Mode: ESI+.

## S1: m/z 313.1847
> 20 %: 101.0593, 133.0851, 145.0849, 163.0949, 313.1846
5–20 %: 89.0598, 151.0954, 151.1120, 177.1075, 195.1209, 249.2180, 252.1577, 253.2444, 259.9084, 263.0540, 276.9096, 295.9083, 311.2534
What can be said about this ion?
Ion C13H29O8+, likely [M+H]+ of C13H28O8; structure open. Class: Glycerolipids. Retention 1.9 min.
Candidates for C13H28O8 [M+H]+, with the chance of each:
  OCCOCCOCCOCC(O)COCCOCCO (in silico) (0.10)
  pentaerythritol ethoxylate (3/4 EO/OH), OCCOCC(COCCO)(COCCO)COCCO (0.06)
  OCCOCCOCCOCCOCC(O)COCCO (in silico) (0.03)
  not listed (0.81)
Peaks:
  89.0598 C4H9O2+
  101.0593 C5H9O2+
  133.0851 C6H13O3+
  145.0849 C7H13O3+
  151.0954 C6H15O4+
  151.1120 C10H15O+
  163.0949 C7H15O4+
  195.1209 C8H19O5+
  313.1846 precursor

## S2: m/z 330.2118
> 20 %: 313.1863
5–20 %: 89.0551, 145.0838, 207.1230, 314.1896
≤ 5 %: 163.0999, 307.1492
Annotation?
Ion formula C13H32NO8+; adduct and structure open. This ion alone may not settle the call. Retention 1.9 min.
Peaks:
  313.1863 C13H29O8+ (NH3 lost)

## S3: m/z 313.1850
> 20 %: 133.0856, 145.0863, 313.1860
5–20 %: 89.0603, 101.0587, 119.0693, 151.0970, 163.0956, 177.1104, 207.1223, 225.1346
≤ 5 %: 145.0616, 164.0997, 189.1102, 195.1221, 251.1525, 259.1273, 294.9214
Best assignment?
Ion C13H29O8+, likely [M+H]+ of C13H28O8; structure open. Class: Glycerolipids. Retention 2.0 min.
Candidates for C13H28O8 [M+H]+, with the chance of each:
  OCCOCCOCCOCC(O)COCCOCCO (in silico) (0.10)
  pentaerythritol ethoxylate (3/4 EO/OH), OCCOCC(COCCO)(COCCO)COCCO (0.06)
  OCCOCCOCCOCCOCC(O)COCCO (in silico) (0.03)
  not listed (0.81)
Peaks:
  89.0603 C4H9O2+
  101.0587 C5H9O2+
  119.0693 C5H11O3+
  133.0856 C6H13O3+
  145.0863 C7H13O3+
  151.0970 C6H15O4+
  163.0956 C7H15O4+
  177.1104 C8H17O4+
  195.1221 C8H19O5+
  207.1223 C9H19O5+
  225.1346 C9H21O6+ (C4H8O2 lost)
  313.1860 precursor

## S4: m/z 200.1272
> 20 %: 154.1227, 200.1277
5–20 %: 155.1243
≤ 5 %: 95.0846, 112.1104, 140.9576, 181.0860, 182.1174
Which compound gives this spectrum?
Ion C10H18NO3+, likely [M+H]+ of C10H17NO3; structure open. Class: Carboxylic acids and derivatives. Retention 2.0 min.
Candidates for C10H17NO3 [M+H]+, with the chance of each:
  4-(acetamidomethyl)cyclohexane-1-carboxylic acid, CC(=O)NCC1CCC(C(=O)O)CC1 (0.27)
  1-acetamido-4-methylcyclohexane-1-carboxylic acid, CC(=O)NC1(C(=O)O)CCC(C)CC1 (0.07)
  2-acetamido-2-cyclohexylacetic acid, CC(=O)NC(C(=O)O)C1CCCCC1 (0.06)
  not listed (0.60)
Peaks:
  95.0846 C7H11+
  154.1227 C9H16NO+ (CH2O2 lost)
  200.1277 precursor

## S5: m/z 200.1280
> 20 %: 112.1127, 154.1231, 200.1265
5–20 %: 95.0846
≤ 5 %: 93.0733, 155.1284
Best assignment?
Ion C10H18NO3+, likely [M+H]+ of C10H17NO3; structure open. Class: Carboxylic acids and derivatives. Retention 2.1 min.
Candidates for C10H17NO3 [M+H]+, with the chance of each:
  4-(acetamidomethyl)cyclohexane-1-carboxylic acid, CC(=O)NCC1CCC(C(=O)O)CC1 (0.27)
  1-acetamido-4-methylcyclohexane-1-carboxylic acid, CC(=O)NC1(C(=O)O)CCC(C)CC1 (0.07)
  2-acetamido-2-cyclohexylacetic acid, CC(=O)NC(C(=O)O)C1CCCCC1 (0.06)
  not listed (0.60)
Peaks:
  95.0846 C7H11+
  112.1127 C7H14N+ (C3H4O3 lost)
  154.1231 C9H16NO+ (CH2O2 lost)
  200.1265 precursor

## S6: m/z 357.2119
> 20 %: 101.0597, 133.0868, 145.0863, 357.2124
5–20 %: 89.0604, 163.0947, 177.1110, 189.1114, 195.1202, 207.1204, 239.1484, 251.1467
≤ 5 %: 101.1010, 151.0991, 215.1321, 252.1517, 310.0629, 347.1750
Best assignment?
Ion C15H33O9+, likely [M+H]+ of C15H32O9; structure open. Retention 2.1 min.
Candidates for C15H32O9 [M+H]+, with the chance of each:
  1,3-bis[2-[2-(2-hydroxyethoxy)ethoxy]ethoxy]propan-2-ol, OCCOCCOCCOCC(O)COCCOCCOCCO (0.08)
  OCCOCCOCC(COCCOCCO)OCCOCCO (0.08)
  OCCOCCOCCOCCOCCOCCOCC(O)CO (0.04)
  not listed (0.80)
Peaks:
  89.0604 C4H9O2+
  101.0597 C5H9O2+
  133.0868 C6H13O3+
  145.0863 C7H13O3+
  163.0947 C7H15O4+
  177.1110 C8H17O4+
  189.1114 C9H17O4+
  207.1204 C9H19O5+
  239.1484 C10H23O6+
  251.1467 C11H23O6+
  357.2124 precursor

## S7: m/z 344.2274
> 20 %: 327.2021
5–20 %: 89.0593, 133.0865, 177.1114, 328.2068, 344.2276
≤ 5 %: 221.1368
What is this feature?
heptaethylene glycol, OCCOCCOCCOCCOCCOCCOCCO; C14H30O8, [M+NH4]+. No standard was run. Class: Organooxygen compounds. Retention 2.3 min.
Candidates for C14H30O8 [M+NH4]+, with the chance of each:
  heptaethylene glycol, OCCOCCOCCOCCOCCOCCOCCO (0.97)
  not listed (0.03)
Peaks:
  89.0593 C4H9O2+ (piece *CCOCCO)
  133.0865 C6H13O3+ (piece *CCOCCOCCO)
  177.1114 C8H17O4+ (piece *CCOCCOCCOCCO)
  327.2021 C14H31O8+ (NH3 lost)
  344.2276 precursor

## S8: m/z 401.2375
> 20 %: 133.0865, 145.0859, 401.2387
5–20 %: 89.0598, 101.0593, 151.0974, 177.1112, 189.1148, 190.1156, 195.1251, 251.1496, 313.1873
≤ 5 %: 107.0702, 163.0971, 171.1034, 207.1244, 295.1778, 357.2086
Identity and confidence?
Ion C17H37O10+, likely [M+H]+ of C17H36O10; structure open. Retention 2.4 min.
Peaks:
  89.0598 C4H9O2+
  101.0593 C5H9O2+
  107.0702 C4H11O3+
  133.0865 C6H13O3+
  145.0859 C7H13O3+
  151.0974 C6H15O4+
  163.0971 C7H15O4+
  171.1034 C9H15O3+
  177.1112 C8H17O4+
  195.1251 C8H19O5+
  207.1244 C9H19O5+
  251.1496 C11H23O6+
  295.1778 C13H27O7+
  313.1873 C13H29O8+ (C4H8O2 lost)
  357.2086 C15H33O9+ (C2H4O lost)
  401.2387 precursor

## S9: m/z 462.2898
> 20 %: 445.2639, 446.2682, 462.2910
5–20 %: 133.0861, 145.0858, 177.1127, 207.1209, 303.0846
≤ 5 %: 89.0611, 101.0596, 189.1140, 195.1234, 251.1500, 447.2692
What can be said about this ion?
Ion C19H44NO11+, likely [M+NH4]+ of C19H40O11; structure open. Class: Glycerolipids. Retention 2.5 min.
Candidates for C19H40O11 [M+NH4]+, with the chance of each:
  OCCOCCOCCOCCOCCOCC(O)COCCOCCOCCO (in silico) (0.06)
  OCCOCCOCCOCCOCC(O)COCCOCCOCCOCCO (in silico) (0.04)
  not listed (0.90)
Peaks:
  89.0611 C4H9O2+
  133.0861 C6H13O3+
  145.0858 C7H13O3+
  177.1127 C8H17O4+
  195.1234 C8H19O5+
  207.1209 C9H19O5+
  445.2639 C19H41O11+ (NH3 lost)
  462.2910 precursor

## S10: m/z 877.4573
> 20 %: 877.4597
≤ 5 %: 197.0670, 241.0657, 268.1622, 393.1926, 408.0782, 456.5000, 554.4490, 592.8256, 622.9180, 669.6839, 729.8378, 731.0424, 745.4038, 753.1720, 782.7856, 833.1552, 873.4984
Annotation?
Not annotated. Retention 3.1 min.

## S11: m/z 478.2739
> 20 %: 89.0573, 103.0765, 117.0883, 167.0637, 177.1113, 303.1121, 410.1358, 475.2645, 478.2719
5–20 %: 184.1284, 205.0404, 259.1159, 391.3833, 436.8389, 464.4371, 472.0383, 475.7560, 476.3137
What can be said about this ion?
Not annotated. Retention 4.1 min.

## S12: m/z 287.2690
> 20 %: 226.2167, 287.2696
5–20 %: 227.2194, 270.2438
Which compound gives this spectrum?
Ion C16H35N2O2+, likely [M+H]+ of C16H34N2O2; structure open. Retention 4.5 min.
Candidates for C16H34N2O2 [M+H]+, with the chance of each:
  N-[2-(2-hydroxyethylamino)ethyl]dodecanamide, CCCCCCCCCCCC(=O)NCCNCCO (0.47)
  N-(2-aminoethyl)-N-(2-hydroxyethyl)dodecanamide, CCCCCCCCCCCC(=O)N(CCN)CCO (0.05)
  not listed (0.48)
Peaks:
  226.2167 C14H28NO+ (C2H7NO lost)
  270.2438 C16H32NO2+ (NH3 lost)
  287.2696 precursor

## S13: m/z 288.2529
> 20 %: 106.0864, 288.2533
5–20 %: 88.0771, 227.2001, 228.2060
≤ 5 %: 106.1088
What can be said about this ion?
[M+H]+ of C16H33NO3: Lauryl diethanolamide, CCCCCCCCCCCC(=O)N(CCO)CCO, or an isomer much like it. Class: Fatty Acyls. Retention 5.2 min.
Candidates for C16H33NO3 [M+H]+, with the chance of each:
  Lauryl diethanolamide, CCCCCCCCCCCC(=O)N(CCO)CCO (0.16)
  not listed (0.84)
Peaks:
  88.0771 C4H10NO+
  106.0864 C4H12NO2+
  227.2001 C14H27O2+ (C2H7NO lost)
  288.2533 precursor

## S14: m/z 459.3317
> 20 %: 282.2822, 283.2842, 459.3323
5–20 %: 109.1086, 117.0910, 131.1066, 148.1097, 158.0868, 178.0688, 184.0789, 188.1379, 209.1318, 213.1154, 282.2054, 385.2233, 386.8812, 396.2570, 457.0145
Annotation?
Unassigned. Retention 5.7 min.

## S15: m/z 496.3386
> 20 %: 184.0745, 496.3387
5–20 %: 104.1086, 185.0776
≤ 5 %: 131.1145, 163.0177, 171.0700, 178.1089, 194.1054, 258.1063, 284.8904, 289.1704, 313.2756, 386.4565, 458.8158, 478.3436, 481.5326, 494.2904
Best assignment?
Lipid: LPC 16:0 (C24H50NO7P, [M+H]+). Branching and the place of the chain on the backbone are not determined. Retention 5.9 min.
Peaks:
  104.1086 C5H14NO+
  178.1089 C7H16NO4+
  313.2756 C19H37O3+
  496.3387 precursor

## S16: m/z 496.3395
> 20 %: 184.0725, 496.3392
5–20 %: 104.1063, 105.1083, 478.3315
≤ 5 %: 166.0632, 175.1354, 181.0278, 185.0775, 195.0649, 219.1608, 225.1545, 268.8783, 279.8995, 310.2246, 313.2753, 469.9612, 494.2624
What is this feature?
lysophosphatidylcholine; LPC 16:0; C24H50NO7P; [M+H]+. Retention 5.9 min.
Peaks:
  104.1063 C5H14NO+
  166.0632 C5H13NO3P+
  184.0725 C5H15NO4P+
  195.0649 C10H11O4+
  219.1608 C11H23O4+
  313.2753 C19H37O3+
  478.3315 C24H49NO6P+ (H2O lost)
  496.3392 precursor

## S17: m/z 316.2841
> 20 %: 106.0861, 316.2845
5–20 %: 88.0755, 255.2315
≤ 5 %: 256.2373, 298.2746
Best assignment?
Ion C18H38NO3+, likely [M+H]+ of C18H37NO3; structure open. Retention 5.9 min.
Candidates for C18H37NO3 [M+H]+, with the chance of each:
  N,N-bis(2-hydroxyethyl)tetradecanamide, CCCCCCCCCCCCCC(=O)N(CCO)CCO (0.30)
  not listed (0.70)
Peaks:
  88.0755 C4H10NO+
  106.0861 C4H12NO2+
  255.2315 C16H31O2+ (C2H7NO lost)
  298.2746 C18H36NO2+ (H2O lost)
  316.2845 precursor

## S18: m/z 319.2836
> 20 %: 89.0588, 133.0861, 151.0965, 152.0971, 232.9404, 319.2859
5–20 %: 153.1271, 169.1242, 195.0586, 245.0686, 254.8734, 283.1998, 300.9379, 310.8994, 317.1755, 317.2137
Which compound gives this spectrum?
Ion C18H39O4+, likely [M+H]+ of C18H38O4; structure open. Class: Organooxygen compounds. Retention 6.1 min.
Candidates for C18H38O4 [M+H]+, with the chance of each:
  Triethylene Glycol Monododecyl Ether, CCCCCCCCCCCCOCCOCCOCCO (0.30)
  not listed (0.70)
Peaks:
  151.0965 C6H15O4+
  153.1271 C10H17O+
  169.1242 C10H17O2+
  319.2859 precursor

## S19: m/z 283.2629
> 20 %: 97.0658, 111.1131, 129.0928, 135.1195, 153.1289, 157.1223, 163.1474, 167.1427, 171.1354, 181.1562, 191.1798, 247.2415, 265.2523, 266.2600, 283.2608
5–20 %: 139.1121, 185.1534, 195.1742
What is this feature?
Ion formula C18H35O2+; adduct and structure open. Retention 6.4 min.
Peaks:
  97.0658 C6H9O+
  129.0928 C7H13O2+
  139.1121 C9H15O+
  153.1289 C10H17O+
  157.1223 C9H17O2+
  167.1427 C11H19O+
  185.1534 C11H21O2+ (C7H14 lost)
  195.1742 C13H23O+ (C5H12O lost)
  247.2415 C18H31+ (2 H2O lost)
  265.2523 C18H33O+ (H2O lost)
  283.2608 precursor

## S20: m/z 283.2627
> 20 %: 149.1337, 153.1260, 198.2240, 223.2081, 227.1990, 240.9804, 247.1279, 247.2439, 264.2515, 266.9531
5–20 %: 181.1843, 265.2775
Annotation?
Ion formula C18H35O2+; adduct and structure open. Retention 6.5 min.
Peaks:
  149.1337 C11H17+
  153.1260 C10H17O+
  223.2081 C15H27O+ (C3H8O lost)
  227.1990 C14H27O2+ (C4H8 lost)
  247.2439 C18H31+ (2 H2O lost)

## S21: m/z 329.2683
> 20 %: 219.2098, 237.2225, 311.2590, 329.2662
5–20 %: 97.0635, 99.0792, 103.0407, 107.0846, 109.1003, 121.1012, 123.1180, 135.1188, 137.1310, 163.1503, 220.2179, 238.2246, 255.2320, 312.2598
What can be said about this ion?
Ion formula C19H37O4+; adduct and structure open. Retention 6.7 min.
Peaks:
  97.0635 C6H9O+
  99.0792 C6H11O+
  103.0407 C4H7O3+
  107.0846 C8H11+
  109.1003 C8H13+
  121.1012 C9H13+
  123.1180 C9H15+
  135.1188 C10H15+
  137.1310 C10H17+
  219.2098 C16H27+
  237.2225 C16H29O+ (C3H8O3 lost)
  255.2320 C16H31O2+ (C3H6O2 lost)
  311.2590 C19H35O3+ (H2O lost)
  329.2662 precursor

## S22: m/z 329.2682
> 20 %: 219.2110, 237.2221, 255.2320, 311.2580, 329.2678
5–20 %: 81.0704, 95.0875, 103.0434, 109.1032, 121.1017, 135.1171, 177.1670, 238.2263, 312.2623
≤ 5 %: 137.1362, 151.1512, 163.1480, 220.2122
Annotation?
Ion formula C19H37O4+; adduct and structure open. Retention 6.8 min.
Peaks:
  81.0704 C6H9+
  95.0875 C7H11+
  109.1032 C8H13+
  121.1017 C9H13+
  135.1171 C10H15+
  219.2110 C16H27+
  237.2221 C16H29O+ (C3H8O3 lost)
  255.2320 C16H31O2+ (C3H6O2 lost)
  311.2580 C19H35O3+ (H2O lost)
  329.2678 precursor

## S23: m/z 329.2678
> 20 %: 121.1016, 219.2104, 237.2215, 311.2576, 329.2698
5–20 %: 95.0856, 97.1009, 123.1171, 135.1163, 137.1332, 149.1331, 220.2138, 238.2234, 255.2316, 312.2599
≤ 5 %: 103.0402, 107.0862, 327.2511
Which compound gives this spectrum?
Ion formula C19H37O4+; adduct and structure open. Retention 6.8 min.
Peaks:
  95.0856 C7H11+
  97.1009 C7H13+
  103.0402 C4H7O3+
  121.1016 C9H13+
  123.1171 C9H15+
  135.1163 C10H15+
  137.1332 C10H17+
  149.1331 C11H17+
  219.2104 C16H27+
  237.2215 C16H29O+ (C3H8O3 lost)
  255.2316 C16H31O2+ (C3H6O2 lost)
  311.2576 C19H35O3+ (H2O lost)
  329.2698 precursor

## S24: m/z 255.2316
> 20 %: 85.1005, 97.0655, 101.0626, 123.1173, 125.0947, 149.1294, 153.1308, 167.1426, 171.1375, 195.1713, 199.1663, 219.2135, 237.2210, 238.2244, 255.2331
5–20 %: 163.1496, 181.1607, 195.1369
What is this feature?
Ion formula C16H31O2+; adduct and structure open. Retention 7.1 min.
Peaks:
  85.1005 C6H13+
  97.0655 C6H9O+
  123.1173 C9H15+
  125.0947 C8H13O+
  167.1426 C11H19O+ (C5H12O lost)
  171.1375 C10H19O2+ (C6H12 lost)
  181.1607 C12H21O+ (C4H10O lost)
  219.2135 C16H27+ (2 H2O lost)
  237.2210 C16H29O+ (H2O lost)
  255.2331 precursor

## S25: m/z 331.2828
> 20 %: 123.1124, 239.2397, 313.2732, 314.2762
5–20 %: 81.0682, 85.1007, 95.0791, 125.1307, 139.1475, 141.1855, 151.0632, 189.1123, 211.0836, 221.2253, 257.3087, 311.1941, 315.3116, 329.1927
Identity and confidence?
Ion C19H39O4+, likely [M+H]+ of C19H38O4; structure open. Retention 7.1 min.
Peaks:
  81.0682 C6H9+
  85.1007 C6H13+
  125.1307 C9H17+
  139.1475 C10H19+
  189.1123 C9H17O4+
  221.2253 C16H29+
  239.2397 C16H31O+ (C3H8O3 lost)
  313.2732 C19H37O3+ (H2O lost)

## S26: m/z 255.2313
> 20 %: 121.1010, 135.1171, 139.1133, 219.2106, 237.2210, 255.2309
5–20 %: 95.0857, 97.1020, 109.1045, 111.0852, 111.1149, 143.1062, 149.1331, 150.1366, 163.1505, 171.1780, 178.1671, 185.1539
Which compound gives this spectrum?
Ion formula C16H31O2+; adduct and structure open. Retention 7.2 min.
Peaks:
  95.0857 C7H11+
  97.1020 C7H13+
  121.1010 C9H13+
  135.1171 C10H15+
  139.1133 C9H15O+
  143.1062 C8H15O2+
  185.1539 C11H21O2+ (C5H10 lost)
  219.2106 C16H27+ (2 H2O lost)
  237.2210 C16H29O+ (H2O lost)
  255.2309 precursor

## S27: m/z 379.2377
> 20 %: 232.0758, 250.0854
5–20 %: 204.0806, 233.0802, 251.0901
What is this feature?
Octocrylene, CCCCC(CC)COC(=O)C(C#N)=C(c1ccccc1)c1ccccc1; C24H27NO2, [M+NH4]+. No standard was run. Class: Benzene and substituted derivatives. Retention 7.3 min.
Candidates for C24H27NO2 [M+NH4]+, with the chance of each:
  Octocrylene, CCCCC(CC)COC(=O)C(C#N)=C(c1ccccc1)c1ccccc1 (0.93)
  not listed (0.07)
Peaks:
  204.0806 C15H10N+ (piece *C(C#N)=C(c1ccccc1)c1ccccc1)
  250.0854 C16H12NO2+ (piece *OC(=O)C(C#N)=C(c1ccccc1)c1ccccc1)

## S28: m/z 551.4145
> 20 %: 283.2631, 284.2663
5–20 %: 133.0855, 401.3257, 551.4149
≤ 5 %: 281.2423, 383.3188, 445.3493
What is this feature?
Ion C29H59O9+, likely [M+H]+ of C29H58O9; structure open. Class: Glycerolipids. Retention 7.3 min.
Candidates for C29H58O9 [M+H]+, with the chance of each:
  CCCCCCCCCCCCCCCC(=O)OCCOCC(COCCOCCOCCO)OCCO (in silico) (0.05)
  CCCCCCCCCCCCCCCC(=O)OCCOCCOCC(O)COCCOCCOCCO (in silico) (0.05)
  CCCCCCCCCCCCCCCC(=O)OCCOC(COCCO)COCCOCCOCCO (in silico) (0.04)
  not listed (0.86)
Peaks:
  133.0855 C6H13O3+
  283.2631 C18H35O2+
  401.3257 C23H45O5+
  551.4149 precursor

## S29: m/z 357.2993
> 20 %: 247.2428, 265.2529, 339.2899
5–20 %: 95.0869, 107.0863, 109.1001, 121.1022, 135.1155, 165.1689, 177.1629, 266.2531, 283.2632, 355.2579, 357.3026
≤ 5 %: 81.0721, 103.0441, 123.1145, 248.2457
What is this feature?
[M+H]+ of C21H40O4. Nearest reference: MG 18:1; the fit is partial. The chain is known only by its carbons and double bonds. Class: monoacylglycerol. Retention 7.3 min.
Peaks:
  95.0869 C7H11+
  107.0863 C8H11+
  109.1001 C8H13+
  121.1022 C9H13+
  135.1155 C10H15+
  177.1629 C13H21+
  247.2428 C18H31+
  265.2529 C18H33O+ (C3H8O3 lost)
  283.2632 C18H35O2+ (C3H6O2 lost)
  339.2899 C21H39O3+ (H2O lost)
  357.3026 precursor

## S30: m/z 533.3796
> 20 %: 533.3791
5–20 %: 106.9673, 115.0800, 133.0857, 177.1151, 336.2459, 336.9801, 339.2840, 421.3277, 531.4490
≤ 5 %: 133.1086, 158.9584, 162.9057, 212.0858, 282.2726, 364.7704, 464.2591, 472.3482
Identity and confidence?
Not annotated. Retention 8.3 min.

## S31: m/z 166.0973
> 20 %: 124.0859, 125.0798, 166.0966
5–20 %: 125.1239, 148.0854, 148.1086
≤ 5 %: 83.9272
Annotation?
Ion C8H12N3O+, likely [M+H]+ of C8H11N3O; structure open. Retention 9.2 min.
Candidates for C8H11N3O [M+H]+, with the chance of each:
  N-(4,6-dimethylpyrimidin-2-yl)acetamide, CC(=O)Nc1nc(C)cc(C)n1 (0.35)
  N-(2,4-diaminophenyl)acetamide, CC(=O)Nc1ccc(N)cc1N (0.05)
  not listed (0.60)
Peaks:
  124.0859 C6H10N3+ (C2H2O lost)
  148.0854 C8H10N3+ (H2O lost)
  166.0966 precursor

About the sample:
Sample origin: Homo sapiens
MS platform: maXis
Sample metadata: clinical group: healthy; extract: ethanol-water 1:1; method: C18 reverse phase, ESI positive, maXis; material: facial skin swab
Title: Shiseido skin samples
Accession: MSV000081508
